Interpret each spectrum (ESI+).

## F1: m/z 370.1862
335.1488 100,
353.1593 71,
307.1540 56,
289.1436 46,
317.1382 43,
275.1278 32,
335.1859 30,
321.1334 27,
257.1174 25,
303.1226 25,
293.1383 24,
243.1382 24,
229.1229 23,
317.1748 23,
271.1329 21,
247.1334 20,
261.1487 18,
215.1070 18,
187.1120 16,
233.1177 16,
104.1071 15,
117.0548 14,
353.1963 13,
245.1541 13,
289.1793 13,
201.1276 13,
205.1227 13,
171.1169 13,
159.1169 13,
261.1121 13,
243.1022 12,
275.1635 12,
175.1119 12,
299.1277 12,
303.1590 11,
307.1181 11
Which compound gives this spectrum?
The ion is C18H28NO7+. Elutes at 6.2 min.
Annotated peaks: 117.0548 = C5H9O3+; 159.1169 = C12H15+; 171.1169 = C13H15+; 175.1119 = C12H15O+; 187.1120 = C13H15O+; 201.1276 = C14H17O+; 205.1227 = C13H17O2+; 229.1229 = C15H17O2+; 233.1177 = C14H17O3+; 243.1022 = C15H15O3+; 243.1382 = C16H19O2+; 245.1541 = C16H21O2+; 247.1334 = C15H19O3+; 257.1174 = C16H17O3+; 261.1121 = C15H17O4+; 261.1487 = C16H21O3+; 271.1329 = C17H19O3+ (loss of CH9NO4); 275.1278 = C16H19O4+ (loss of C2H9NO3); 275.1635 = C17H23O3+ (loss of CH5NO4); 289.1436 = C17H21O4+ (loss of CH7NO3); 293.1383 = C16H21O5+ (loss of C2H7NO2); 299.1277 = C18H19O4+ (loss of H9NO3); 303.1226 = C17H19O5+ (loss of CH9NO2); 307.1181 = C16H19O6+ (loss of C2H9NO); 307.1540 = C17H23O5+ (loss of CH5NO2); 317.1382 = C18H21O5+ (loss of 2 H2O + NH3); 321.1334 = C17H21O6+ (loss of CH7NO); 335.1488 = C18H23O6+ (loss of H2O + NH3); 353.1593 = C18H25O7+ (loss of NH3)

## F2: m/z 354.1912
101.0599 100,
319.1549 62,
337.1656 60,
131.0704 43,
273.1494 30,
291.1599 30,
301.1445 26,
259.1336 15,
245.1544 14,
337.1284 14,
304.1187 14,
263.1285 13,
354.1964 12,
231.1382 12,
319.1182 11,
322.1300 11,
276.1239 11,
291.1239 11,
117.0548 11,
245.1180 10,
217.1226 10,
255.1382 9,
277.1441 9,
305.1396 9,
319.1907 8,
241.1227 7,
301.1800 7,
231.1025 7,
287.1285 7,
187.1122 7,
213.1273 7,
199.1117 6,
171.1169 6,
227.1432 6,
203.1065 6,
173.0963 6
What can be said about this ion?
Ion C18H28NO6+, likely [M+NH4]+ of C18H24O6; structure open. Elutes at 6.2 min.
Annotated peaks: 101.0599 = C5H9O2+; 117.0548 = C5H9O3+; 131.0704 = C6H11O3+; 171.1169 = C13H15+; 173.0963 = C12H13O+; 187.1122 = C13H15O+; 203.1065 = C13H15O2+; 213.1273 = C15H17O+; 217.1226 = C14H17O2+; 227.1432 = C16H19O+; 231.1382 = C15H19O2+; 241.1227 = C16H17O2+; 245.1180 = C15H17O3+; 245.1544 = C16H21O2+; 255.1382 = C17H19O2+ (loss of CH9NO4); 259.1336 = C16H19O3+ (loss of C2H9NO3); 263.1285 = C15H19O4+ (loss of C3H9NO2); 273.1494 = C17H21O3+ (loss of CH7NO3); 276.1239 = C15H18NO4+ (loss of C3H10O2); 277.1441 = C16H21O4+ (loss of C2H7NO2); 287.1285 = C17H19O4+ (loss of CH9NO2); 291.1239 = C16H19O5+ (loss of C2H9NO); 291.1599 = C17H23O4+ (loss of CH5NO2); 301.1445 = C18H21O4+ (loss of 2 H2O + NH3); 305.1396 = C17H21O5+ (loss of CH7NO); 319.1549 = C18H23O5+ (loss of H2O + NH3); 337.1656 = C18H25O6+ (loss of NH3)

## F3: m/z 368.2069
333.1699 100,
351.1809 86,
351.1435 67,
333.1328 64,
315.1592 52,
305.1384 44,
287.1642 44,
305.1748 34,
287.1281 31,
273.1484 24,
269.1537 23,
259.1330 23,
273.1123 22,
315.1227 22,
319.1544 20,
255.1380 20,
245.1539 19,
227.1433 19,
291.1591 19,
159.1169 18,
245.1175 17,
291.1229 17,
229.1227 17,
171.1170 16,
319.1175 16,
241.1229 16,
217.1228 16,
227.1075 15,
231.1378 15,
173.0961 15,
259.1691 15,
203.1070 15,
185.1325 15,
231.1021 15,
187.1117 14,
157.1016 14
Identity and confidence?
Ion C19H30NO6+, likely [M+NH4]+ of C19H26O6; structure open. Elutes at 6.2 min.
Annotated peaks: 157.1016 = C12H13+; 159.1169 = C12H15+; 171.1170 = C13H15+; 173.0961 = C12H13O+; 185.1325 = C14H17+; 187.1117 = C13H15O+; 203.1070 = C13H15O2+; 217.1228 = C14H17O2+; 227.1433 = C16H19O+; 231.1378 = C15H19O2+; 241.1229 = C16H17O2+; 245.1539 = C16H21O2+; 255.1380 = C17H19O2+; 259.1330 = C16H19O3+; 259.1691 = C17H23O2+; 269.1537 = C18H21O2+ (loss of CH9NO4); 273.1123 = C16H17O4+ (loss of C3H13NO2); 273.1484 = C17H21O3+ (loss of C2H9NO3); 287.1281 = C17H19O4+ (loss of C2H11NO2); 287.1642 = C18H23O3+ (loss of CH7NO3); 291.1229 = C16H19O5+ (loss of C3H11NO); 291.1591 = C17H23O4+ (loss of C2H7NO2); 305.1384 = C17H21O5+ (loss of C2H9NO); 305.1748 = C18H25O4+ (loss of CH5NO2); 315.1592 = C19H23O4+ (loss of 2 H2O + NH3); 319.1544 = C18H23O5+ (loss of CH7NO); 333.1699 = C19H25O5+ (loss of H2O + NH3); 351.1809 = C19H27O6+ (loss of NH3)

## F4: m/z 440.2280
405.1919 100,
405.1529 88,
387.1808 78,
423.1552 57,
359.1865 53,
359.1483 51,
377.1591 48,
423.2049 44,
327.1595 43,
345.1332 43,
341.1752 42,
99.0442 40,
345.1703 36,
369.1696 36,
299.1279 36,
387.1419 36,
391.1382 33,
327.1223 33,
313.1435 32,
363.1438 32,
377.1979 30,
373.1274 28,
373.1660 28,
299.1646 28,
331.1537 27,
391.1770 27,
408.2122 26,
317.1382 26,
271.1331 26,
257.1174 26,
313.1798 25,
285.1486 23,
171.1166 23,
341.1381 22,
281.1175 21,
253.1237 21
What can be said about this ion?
Ion C22H34NO8+, likely [M+NH4]+ of C22H30O8; structure open. Elutes at 6.2 min.
Annotated peaks: 99.0442 = C5H7O2+; 171.1166 = C13H15+; 299.1646 = C19H23O3+; 313.1435 = C19H21O4+; 313.1798 = C20H25O3+; 327.1223 = C19H19O5+; 327.1595 = C20H23O4+; 331.1537 = C19H23O5+; 341.1381 = C20H21O5+ (loss of C2H13NO3); 341.1752 = C21H25O4+ (loss of CH9NO4); 345.1332 = C19H21O6+ (loss of C3H13NO2); 345.1703 = C20H25O5+ (loss of C2H9NO3); 359.1483 = C20H23O6+ (loss of C2H11NO2); 359.1865 = C21H27O5+ (loss of CH7NO3); 363.1438 = C19H23O7+ (loss of C3H11NO); 369.1696 = C22H25O5+ (loss of H9NO3); 373.1660 = C21H25O6+ (loss of CH9NO2); 377.1591 = C20H25O7+ (loss of C2H9NO); 387.1808 = C22H27O6+ (loss of 2 H2O + NH3); 405.1919 = C22H29O7+ (loss of H2O + NH3)

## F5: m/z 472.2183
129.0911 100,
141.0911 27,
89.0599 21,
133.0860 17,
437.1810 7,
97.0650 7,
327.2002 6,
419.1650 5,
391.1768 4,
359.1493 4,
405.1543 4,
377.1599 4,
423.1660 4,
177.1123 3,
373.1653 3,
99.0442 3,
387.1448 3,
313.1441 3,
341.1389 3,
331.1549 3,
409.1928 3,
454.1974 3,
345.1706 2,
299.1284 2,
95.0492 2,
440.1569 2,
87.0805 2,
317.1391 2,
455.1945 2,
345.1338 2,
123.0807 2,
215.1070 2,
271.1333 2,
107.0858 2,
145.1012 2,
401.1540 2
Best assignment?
Ion C22H34NO10+, likely [M+NH4]+ of C22H30O10; structure open. Elutes at 6.2 min.
Annotated peaks: 89.0599 = C4H9O2+; 97.0650 = C6H9O+; 129.0911 = C7H13O2+; 133.0860 = C6H13O3+; 141.0911 = C8H13O2+; 359.1493 = C20H23O6+; 437.1810 = C22H29O9+ (loss of H2O + NH3)

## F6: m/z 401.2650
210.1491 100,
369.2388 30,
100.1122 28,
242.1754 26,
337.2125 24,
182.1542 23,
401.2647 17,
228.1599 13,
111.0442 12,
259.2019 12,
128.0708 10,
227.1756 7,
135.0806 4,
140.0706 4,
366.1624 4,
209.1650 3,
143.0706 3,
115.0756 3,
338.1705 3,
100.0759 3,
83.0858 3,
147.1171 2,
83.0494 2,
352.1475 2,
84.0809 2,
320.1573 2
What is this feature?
Ion C20H37N2O6+, likely [M+H]+ of C20H36N2O6; structure open. Likely class: Fatty Acyls. Elutes at 6.2 min.
Annotated peaks: 100.1122 = C6H14N+; 111.0442 = C6H7O2+; 128.0708 = C6H10NO2+; 182.1542 = C11H20NO+; 210.1491 = C12H20NO2+; 227.1756 = C12H23N2O2+; 228.1599 = C12H22NO3+; 242.1754 = C13H24NO3+; 259.2019 = C13H27N2O3+; 337.2125 = C18H29N2O4+ (loss of C2H8O2); 369.2388 = C19H33N2O5+ (loss of CH4O); 401.2647 = C20H37N2O6+ precursor
Possible structures for C20H36N2O6 [M+H]+ (probability): COC(=O)CCCCC(=O)NCCCCCCNC(=O)CCCCC(=O)OC, p=24%; O=C(O)CCCCCC(=O)NCCCCCCNC(=O)CCCCCC(=O)O, p=3%; none of these, p=73%

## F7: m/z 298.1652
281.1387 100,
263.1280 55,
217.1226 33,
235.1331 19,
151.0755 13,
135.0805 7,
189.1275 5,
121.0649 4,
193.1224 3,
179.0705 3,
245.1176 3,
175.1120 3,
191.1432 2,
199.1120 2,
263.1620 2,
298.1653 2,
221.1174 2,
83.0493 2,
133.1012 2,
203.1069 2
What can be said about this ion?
Ion C15H24NO5+, likely [M+NH4]+ of C15H20O5; structure open. Elutes at 6.2 min.
Annotated peaks: 121.0649 = C8H9O+; 135.0805 = C9H11O+; 151.0755 = C9H11O2+; 189.1275 = C13H17O+; 217.1226 = C14H17O2+ (loss of CH7NO3); 235.1331 = C14H19O3+ (loss of CH5NO2); 263.1280 = C15H19O4+ (loss of H2O + NH3); 281.1387 = C15H21O5+ (loss of NH3); 298.1653 = C15H24NO5+ precursor

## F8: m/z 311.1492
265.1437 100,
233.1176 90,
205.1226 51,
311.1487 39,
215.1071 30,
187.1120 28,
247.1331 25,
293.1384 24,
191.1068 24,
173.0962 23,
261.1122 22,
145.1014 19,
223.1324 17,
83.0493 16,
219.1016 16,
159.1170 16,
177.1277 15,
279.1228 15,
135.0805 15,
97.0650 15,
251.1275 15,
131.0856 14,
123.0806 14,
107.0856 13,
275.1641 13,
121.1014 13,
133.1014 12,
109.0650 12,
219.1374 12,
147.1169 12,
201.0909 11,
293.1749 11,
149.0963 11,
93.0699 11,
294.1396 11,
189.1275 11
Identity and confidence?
Ion C16H23O6+, likely [M+H]+ of C16H22O6; structure open. Elutes at 6.2 min.
Annotated peaks: 83.0493 = C5H7O+; 93.0699 = C7H9+; 97.0650 = C6H9O+; 107.0856 = C8H11+; 109.0650 = C7H9O+; 121.1014 = C9H13+; 123.0806 = C8H11O+; 131.0856 = C10H11+; 133.1014 = C10H13+; 135.0805 = C9H11O+; 145.1014 = C11H13+; 147.1169 = C11H15+; 149.0963 = C10H13O+; 159.1170 = C12H15+; 173.0962 = C12H13O+; 177.1277 = C12H17O+; 187.1120 = C13H15O+; 189.1275 = C13H17O+; 191.1068 = C12H15O2+; 201.0909 = C13H13O2+; 205.1226 = C13H17O2+; 215.1071 = C14H15O2+ (loss of C2H8O4); 219.1016 = C13H15O3+ (loss of C3H8O3); 219.1374 = C14H19O2+ (loss of C2H4O4); 223.1324 = C13H19O3+ (loss of C3H4O3); 233.1176 = C14H17O3+ (loss of C2H6O3); 247.1331 = C15H19O3+ (loss of CH2O2 + H2O); 251.1275 = C14H19O4+ (loss of C2H4O2); 261.1122 = C15H17O4+ (loss of CH6O2); 265.1437 = C15H21O4+ (loss of CH2O2); 279.1228 = C15H19O5+ (loss of CH4O); 293.1384 = C16H21O5+ (loss of H2O); 311.1487 = C16H23O6+ precursor

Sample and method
Source given for the study: Ocean Environmental Samples
Acquired on: Q Exactive
Method: Q Exactive
Study: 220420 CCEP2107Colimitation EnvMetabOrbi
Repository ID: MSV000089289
